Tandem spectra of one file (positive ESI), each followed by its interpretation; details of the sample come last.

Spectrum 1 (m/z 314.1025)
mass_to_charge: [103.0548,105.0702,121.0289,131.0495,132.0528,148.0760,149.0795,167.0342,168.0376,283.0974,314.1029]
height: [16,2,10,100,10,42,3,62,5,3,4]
label: ["C8H7+",null,"C7H5O2+","C9H7O+",null,"C9H10NO+",null,"C8H7O4+",null,null,"precursor"]
ID: Likely formula C17H15NO5 ([M+H]+, ion C17H16NO5+). Observed at 10.9 min.

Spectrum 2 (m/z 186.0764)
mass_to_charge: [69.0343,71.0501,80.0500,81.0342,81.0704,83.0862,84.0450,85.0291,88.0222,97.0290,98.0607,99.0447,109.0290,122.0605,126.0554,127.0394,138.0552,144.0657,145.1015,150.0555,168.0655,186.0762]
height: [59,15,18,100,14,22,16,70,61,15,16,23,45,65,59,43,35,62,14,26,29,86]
label: ["C4H5O+","C4H7O+","C5H6N+","C5H5O+","C6H9+","C6H11+","C4H6NO+","C4H5O2+",null,"C5H5O2+ (C3H7NO2 lost)","C5H8NO+ (C3H4O3 lost)","C5H7O2+ (C3H5NO2 lost)","C6H5O2+ (C2H7NO2 lost)","C7H8NO+ (CH2O2 + H2O lost)","C6H8NO2+ (C2H4O2 lost)","C6H7O3+ (C2H5NO lost)","C7H8NO2+ (CH4O2 lost)","C6H10NO3+ (C2H2O lost)",null,"C8H8NO2+ (2 H2O lost)","C8H10NO3+ (H2O lost)","precursor"]
ID: The ion is C8H12NO4+. Observed at 11.0 min.

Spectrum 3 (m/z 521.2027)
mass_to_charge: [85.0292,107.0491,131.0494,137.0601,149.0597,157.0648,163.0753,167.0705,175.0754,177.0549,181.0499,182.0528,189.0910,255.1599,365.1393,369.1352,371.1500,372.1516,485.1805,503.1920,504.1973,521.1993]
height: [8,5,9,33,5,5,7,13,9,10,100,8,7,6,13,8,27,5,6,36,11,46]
label: ["C4H5O2+","C7H7O+","C9H7O+","C8H9O2+","C9H9O2+","C11H9O+","C10H11O2+","C9H11O3+","C11H11O2+","C10H9O3+","C9H9O4+",null,"C12H13O2+","C14H23O4+",null,"C21H21O6+","C21H23O6+",null,null,"C26H31O10+ (H2O lost)",null,"precursor"]
ID: Likely formula C26H32O11 ([M+H]+, ion C26H33O11+). Observed at 11.0 min.

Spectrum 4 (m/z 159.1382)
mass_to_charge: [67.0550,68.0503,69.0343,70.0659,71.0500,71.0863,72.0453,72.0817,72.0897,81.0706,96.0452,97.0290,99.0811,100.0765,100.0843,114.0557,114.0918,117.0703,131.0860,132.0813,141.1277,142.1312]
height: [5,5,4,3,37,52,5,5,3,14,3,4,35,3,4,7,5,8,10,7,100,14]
label: ["C5H7+ (C4H12O2 lost)",null,null,null,"C4H7O+ (C5H12O lost)","C5H11+ (C4H8O2 lost)",null,null,null,"C6H9+ (C3H10O2 lost)",null,null,"C6H11O+ (C3H8O lost)",null,null,null,null,null,null,null,"C9H17O+ (H2O lost)",null]
ID: Likely formula C9H18O2 ([M+H]+, ion C9H19O2+). Observed at 11.0 min.
Chance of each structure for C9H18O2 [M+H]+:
- 1-hydroxynonan-4-one, CCCCCC(=O)CCCO, p=0.19
- none of these, p=0.81

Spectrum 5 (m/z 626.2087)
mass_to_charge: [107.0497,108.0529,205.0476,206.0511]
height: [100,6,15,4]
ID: Unassigned. Observed at 11.1 min.

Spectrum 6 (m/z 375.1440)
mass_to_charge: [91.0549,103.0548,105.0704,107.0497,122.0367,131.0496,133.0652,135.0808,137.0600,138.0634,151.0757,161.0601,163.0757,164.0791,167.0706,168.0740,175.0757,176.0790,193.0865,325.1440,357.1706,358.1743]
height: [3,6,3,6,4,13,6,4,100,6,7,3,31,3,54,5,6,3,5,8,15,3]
label: [null,"C8H7+",null,"C7H7O+",null,"C9H7O+","C9H9O+","C9H11O+","C8H9O2+",null,"C9H11O2+",null,"C10H11O2+",null,"C9H11O3+",null,"C11H11O2+",null,"C11H13O3+",null,null,null]
ID: The ion is C20H23O7+. Observed at 11.1 min.

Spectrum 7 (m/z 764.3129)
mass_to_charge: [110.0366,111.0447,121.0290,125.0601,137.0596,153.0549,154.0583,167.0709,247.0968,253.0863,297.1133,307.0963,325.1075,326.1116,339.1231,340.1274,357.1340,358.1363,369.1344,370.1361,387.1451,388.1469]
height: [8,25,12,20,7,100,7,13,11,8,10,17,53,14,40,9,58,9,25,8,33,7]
label: [null,"C6H7O2+","C7H5O2+","C7H9O2+","C8H9O2+","C8H9O3+",null,"C9H11O3+","C14H15O4+","C16H13O3+","C18H17O4+",null,"C19H17O5+",null,"C20H19O5+",null,"C20H21O6+",null,"C21H21O6+",null,"C21H23O7+",null]
ID: Likely formula C37H46O16 ([M+NH4]+, ion C37H50NO16+). Observed at 10.9 min.

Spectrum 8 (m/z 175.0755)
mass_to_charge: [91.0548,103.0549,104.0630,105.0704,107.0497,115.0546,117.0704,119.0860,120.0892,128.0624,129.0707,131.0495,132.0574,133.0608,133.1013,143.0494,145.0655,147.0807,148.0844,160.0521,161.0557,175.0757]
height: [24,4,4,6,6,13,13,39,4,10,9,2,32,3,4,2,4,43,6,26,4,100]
label: ["C7H7+ (C4H4O2 lost)","C8H7+ (C3H4O2 lost)",null,"C8H9+ (C3H2O2 lost)","C7H7O+ (C4H4O lost)","C9H7+ (C2H4O2 lost)","C9H9+ (C2H2O2 lost)","C9H11+ (C2O2 lost)",null,"C10H8+•","C10H9+ (CH2O2 lost)","C9H7O+ (C2H4O lost)","C9H8O+•",null,null,"C10H7O+ (CH4O lost)","C10H9O+ (CH2O lost)","C10H11O+ (CO lost)",null,"C10H8O2+•",null,"precursor"]
ID: The ion is C11H11O2+. Observed at 11.1 min.

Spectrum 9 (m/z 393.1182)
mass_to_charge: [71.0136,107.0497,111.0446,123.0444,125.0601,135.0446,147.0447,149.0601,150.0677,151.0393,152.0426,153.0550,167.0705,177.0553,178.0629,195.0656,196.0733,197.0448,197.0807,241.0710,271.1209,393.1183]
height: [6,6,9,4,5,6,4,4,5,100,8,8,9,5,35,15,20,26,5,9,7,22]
label: ["C3H3O2+","C7H7O+","C6H7O2+","C7H7O2+","C7H9O2+","C8H7O2+",null,"C9H9O2+",null,"C8H7O3+",null,"C8H9O3+","C9H11O3+","C10H9O3+","C10H10O3+•","C10H11O4+","C10H12O4+•","C9H9O5+","C10H13O4+","C11H13O6+",null,"precursor"]
ID: Likely formula C19H20O9 ([M+H]+, ion C19H21O9+). Observed at 11.0 min.
Chance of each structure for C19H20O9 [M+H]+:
- COc1cc(C(=O)C(CO)Oc2c(OC)cc(C(=O)O)cc2OC)ccc1O (in silico), p=0.18
- none of these, p=0.82

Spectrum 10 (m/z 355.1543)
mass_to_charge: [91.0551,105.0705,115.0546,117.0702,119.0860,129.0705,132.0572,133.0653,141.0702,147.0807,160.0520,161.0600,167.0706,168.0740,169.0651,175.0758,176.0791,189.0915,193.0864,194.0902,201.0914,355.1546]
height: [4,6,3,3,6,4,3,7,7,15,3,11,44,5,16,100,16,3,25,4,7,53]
label: ["C7H7+","C8H9+",null,null,"C9H11+","C10H9+",null,"C9H9O+","C11H9+","C10H11O+",null,"C10H9O2+","C9H11O3+",null,"C12H9O+","C11H11O2+",null,null,"C11H13O3+",null,"C13H13O2+","precursor"]
ID: The ion is C21H23O5+. Observed at 11.1 min.

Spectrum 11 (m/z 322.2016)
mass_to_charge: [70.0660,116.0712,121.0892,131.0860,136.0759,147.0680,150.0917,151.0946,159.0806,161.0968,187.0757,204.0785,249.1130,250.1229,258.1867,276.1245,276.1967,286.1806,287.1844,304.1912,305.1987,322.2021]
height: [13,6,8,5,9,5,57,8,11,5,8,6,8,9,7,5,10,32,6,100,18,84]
label: ["C4H8N+","C5H10NO2+",null,"C10H11+","C8H10NO+",null,"C9H12NO+",null,"C11H11O+","C11H13O+",null,null,"C14H17O4+ (C4H11N lost)",null,"C17H24NO+ (CH2O2 + H2O lost)",null,"C17H26NO2+ (CH2O2 lost)","C18H24NO2+ (2 H2O lost)",null,"C18H26NO3+ (H2O lost)",null,"precursor"]
ID: The ion is C18H28NO4+. Observed at 11.0 min.

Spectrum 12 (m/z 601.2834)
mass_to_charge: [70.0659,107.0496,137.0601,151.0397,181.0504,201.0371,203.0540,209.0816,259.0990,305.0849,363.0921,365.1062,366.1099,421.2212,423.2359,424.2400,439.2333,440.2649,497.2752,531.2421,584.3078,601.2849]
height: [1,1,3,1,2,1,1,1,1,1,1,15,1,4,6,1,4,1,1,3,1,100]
label: [null,"C7H7O+","C8H9O2+","C8H7O3+","C9H9O4+","C6H10NaO6+","C6H12NaO6+","C11H13O4+",null,"C10H18NaO9+","C12H20NaO11+","C12H22NaO11+",null,"C21H34NaO7+","C21H36NaO7+",null,null,null,null,"C23H40NaO12+ (C4H6O lost)",null,"precursor"]
ID: Likely formula C27H46O13 ([M+Na]+, ion C27H46NaO13+). Observed at 11.1 min.

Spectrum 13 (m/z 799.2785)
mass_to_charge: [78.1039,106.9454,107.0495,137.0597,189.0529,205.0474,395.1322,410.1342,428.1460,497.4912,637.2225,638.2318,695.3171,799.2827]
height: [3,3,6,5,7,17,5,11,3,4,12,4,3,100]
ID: No annotation. Observed at 11.1 min.

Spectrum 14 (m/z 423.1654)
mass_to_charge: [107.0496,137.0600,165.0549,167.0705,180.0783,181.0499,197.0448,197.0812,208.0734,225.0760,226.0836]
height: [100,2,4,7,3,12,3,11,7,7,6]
label: ["C7H7O+",null,null,"C9H11O3+",null,"C9H9O4+",null,"C10H13O4+",null,"C11H13O5+",null]
ID: Likely formula C21H26O9 ([M+H]+, ion C21H27O9+). Observed at 11.0 min.

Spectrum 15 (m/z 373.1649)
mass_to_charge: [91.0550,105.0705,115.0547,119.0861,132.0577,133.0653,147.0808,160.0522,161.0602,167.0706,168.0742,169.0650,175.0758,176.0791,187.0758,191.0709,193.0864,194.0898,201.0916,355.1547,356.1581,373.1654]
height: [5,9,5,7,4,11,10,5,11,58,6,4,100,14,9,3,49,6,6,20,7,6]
label: ["C7H7+","C8H9+","C9H7+","C9H11+",null,"C9H9O+","C10H11O+",null,"C10H9O2+","C9H11O3+",null,null,"C11H11O2+",null,"C12H11O2+",null,"C11H13O3+",null,"C13H13O2+","C21H23O5+ (H2O lost)",null,"precursor"]
ID: The ion is C21H25O6+. Observed at 11.1 min.
Chance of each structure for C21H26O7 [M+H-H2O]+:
- COc1cc(CC(CO)c2cc(C=CCO)cc(OC)c2O)cc(OC)c1O (in silico), p=0.10
- none of these, p=0.90

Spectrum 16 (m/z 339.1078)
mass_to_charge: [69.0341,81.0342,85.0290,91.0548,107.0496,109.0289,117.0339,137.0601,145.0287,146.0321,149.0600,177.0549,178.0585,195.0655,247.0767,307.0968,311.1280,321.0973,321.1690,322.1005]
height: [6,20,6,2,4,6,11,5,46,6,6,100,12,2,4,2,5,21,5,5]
label: ["C4H5O+","C5H5O+","C4H5O2+",null,"C7H7O+","C6H5O2+","C8H5O+","C8H9O2+","C9H5O2+",null,"C9H9O2+","C10H9O3+",null,null,null,null,null,"C16H17O7+ (H2O lost)",null,null]
ID: The ion is C16H19O8+. Observed at 10.9 min.

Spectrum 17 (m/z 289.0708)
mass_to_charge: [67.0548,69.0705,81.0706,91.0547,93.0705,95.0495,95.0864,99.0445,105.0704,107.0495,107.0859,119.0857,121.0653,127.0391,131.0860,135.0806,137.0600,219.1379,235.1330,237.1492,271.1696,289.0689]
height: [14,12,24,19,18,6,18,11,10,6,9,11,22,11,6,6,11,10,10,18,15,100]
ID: Not annotated. Observed at 10.9 min.

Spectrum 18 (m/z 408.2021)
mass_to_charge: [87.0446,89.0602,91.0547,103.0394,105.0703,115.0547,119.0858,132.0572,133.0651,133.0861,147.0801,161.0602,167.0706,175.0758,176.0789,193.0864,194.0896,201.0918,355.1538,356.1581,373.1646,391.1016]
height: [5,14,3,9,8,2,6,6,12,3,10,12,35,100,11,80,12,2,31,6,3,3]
label: ["C4H7O2+","C4H9O2+",null,"C4H7O3+","C8H9+",null,"C9H11+",null,"C9H9O+",null,"C10H11O+","C10H9O2+","C9H11O3+","C11H11O2+",null,"C11H13O3+",null,null,null,null,null,null]
ID: Likely formula C21H26O7 ([M+NH4]+, ion C21H30NO7+). Observed at 11.1 min.

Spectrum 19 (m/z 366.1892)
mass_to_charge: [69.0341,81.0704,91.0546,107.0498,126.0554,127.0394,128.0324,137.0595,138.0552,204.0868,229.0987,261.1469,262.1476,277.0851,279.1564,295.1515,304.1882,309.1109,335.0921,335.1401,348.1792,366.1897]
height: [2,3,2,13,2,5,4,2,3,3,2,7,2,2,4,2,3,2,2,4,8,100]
label: ["C4H5O+","C6H9+","C7H7+","C7H7O+","C6H8NO2+","C6H7O3+","C3H7NNaO3+","C8H9O2+","C7H8NO2+","C8H14NO5+",null,"C14H22NaO3+",null,null,null,null,null,null,null,null,"C17H27NNaO5+ (H2O lost)","precursor"]
ID: Likely formula C17H29NO6 ([M+Na]+, ion C17H29NNaO6+). Observed at 11.0 min.

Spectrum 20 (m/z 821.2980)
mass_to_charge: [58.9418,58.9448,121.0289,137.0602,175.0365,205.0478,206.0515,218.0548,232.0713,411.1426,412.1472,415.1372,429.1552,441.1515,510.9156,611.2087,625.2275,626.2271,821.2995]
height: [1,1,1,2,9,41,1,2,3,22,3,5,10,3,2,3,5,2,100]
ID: Not annotated. Observed at 11.1 min.

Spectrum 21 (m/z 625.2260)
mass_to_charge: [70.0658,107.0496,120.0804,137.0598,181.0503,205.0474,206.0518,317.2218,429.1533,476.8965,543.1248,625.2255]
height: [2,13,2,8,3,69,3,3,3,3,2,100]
label: [null,"C7H7O+",null,"C8H9O2+",null,"C9H10NaO4+",null,null,null,null,null,"precursor"]
ID: Likely formula C31H38O12 ([M+Na]+, ion C31H38NaO12+). Observed at 10.9 min.

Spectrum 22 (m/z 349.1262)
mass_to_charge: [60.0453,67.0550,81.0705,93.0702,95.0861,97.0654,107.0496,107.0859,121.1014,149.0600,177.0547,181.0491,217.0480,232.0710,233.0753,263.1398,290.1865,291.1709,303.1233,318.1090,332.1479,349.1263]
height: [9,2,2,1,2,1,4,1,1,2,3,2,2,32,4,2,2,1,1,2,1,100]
label: [null,"C5H7+","C6H9+",null,"C7H11+",null,"C7H7O+",null,null,"C9H9O2+","C10H9O3+",null,"C10H10NaO4+","C11H13NaO4+•",null,null,null,null,null,null,null,"precursor"]
ID: Likely formula C16H22O7 ([M+Na]+, ion C16H22NaO7+). Observed at 11.1 min.
Chance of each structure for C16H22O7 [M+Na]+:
- COc1cc(C=CCO)cc(OC)c1OC(CO)COC(C)=O (in silico), p=0.07
- COC(=O)C(C)(O)COc1c(OC)cc(C=CCO)cc1OC (in silico), p=0.03
- none of these, p=0.90

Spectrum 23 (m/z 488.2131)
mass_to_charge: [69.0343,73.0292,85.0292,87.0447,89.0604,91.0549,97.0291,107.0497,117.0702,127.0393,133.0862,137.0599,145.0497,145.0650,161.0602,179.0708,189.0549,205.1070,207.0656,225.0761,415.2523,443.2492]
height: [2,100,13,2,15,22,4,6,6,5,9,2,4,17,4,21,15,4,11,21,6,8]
label: [null,"C3H5O2+","C4H5O2+",null,"C4H9O2+","C7H7+","C5H5O2+","C7H7O+","C9H9+","C6H7O3+","C6H13O3+",null,"C6H9O4+","C10H9O+","C10H9O2+","C10H11O3+","C11H9O3+","C9H17O5+","C11H11O4+","C11H13O5+",null,null]
ID: Likely formula C22H30O11 ([M+NH4]+, ion C22H34NO11+). Observed at 11.0 min.

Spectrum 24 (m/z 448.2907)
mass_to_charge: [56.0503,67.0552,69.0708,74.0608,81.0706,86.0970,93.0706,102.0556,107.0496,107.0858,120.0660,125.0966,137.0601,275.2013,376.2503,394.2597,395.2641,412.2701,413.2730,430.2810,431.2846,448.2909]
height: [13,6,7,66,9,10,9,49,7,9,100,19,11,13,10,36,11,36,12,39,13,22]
label: ["C3H6N+","C5H7+","C5H9+","C3H8NO+","C6H9+","C5H12N+","C7H9+","C4H8NO2+","C7H7O+","C8H11+","C4H10NO3+","C8H13O+","C8H9O2+",null,"C22H34NO4+ (H8O4 lost)","C22H36NO5+ (3 H2O lost)",null,"C22H38NO6+ (2 H2O lost)",null,"C22H40NO7+ (H2O lost)",null,"precursor"]
ID: Likely formula C22H41NO8 ([M+H]+, ion C22H42NO8+). Observed at 11.1 min.

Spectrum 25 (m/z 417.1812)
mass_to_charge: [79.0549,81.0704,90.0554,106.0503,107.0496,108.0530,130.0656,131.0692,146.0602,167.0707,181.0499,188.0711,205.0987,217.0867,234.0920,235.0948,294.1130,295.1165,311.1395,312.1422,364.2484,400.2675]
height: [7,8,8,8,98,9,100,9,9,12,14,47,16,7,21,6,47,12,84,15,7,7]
label: ["C6H7+","C6H9+","C3H8NO2+","C3H8NO3+","C7H7O+",null,"C9H8N+",null,"C9H8NO+","C9H11O3+","C9H9O4+","C11H10NO2+","C11H13N2O2+","C13H13O3+","C16H12NO+",null,"C18H16NO3+",null,"C18H19N2O3+",null,null,null]
ID: Likely formula C25H24N2O4 ([M+H]+, ion C25H25N2O4+). Observed at 10.9 min.

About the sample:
Organism: Cyrtopodium glutiniferum
MS platform: Q Exactive Plus
Study design: Extracts of the orchid Cyrtopodium glutiniferum from the Brazilian Atlantic Forest were profiled by LC-MS for bioprospecting of potentially therapeutic compounds. Runs come from two sample groups, each with three samples injected in triplicate.
Preparation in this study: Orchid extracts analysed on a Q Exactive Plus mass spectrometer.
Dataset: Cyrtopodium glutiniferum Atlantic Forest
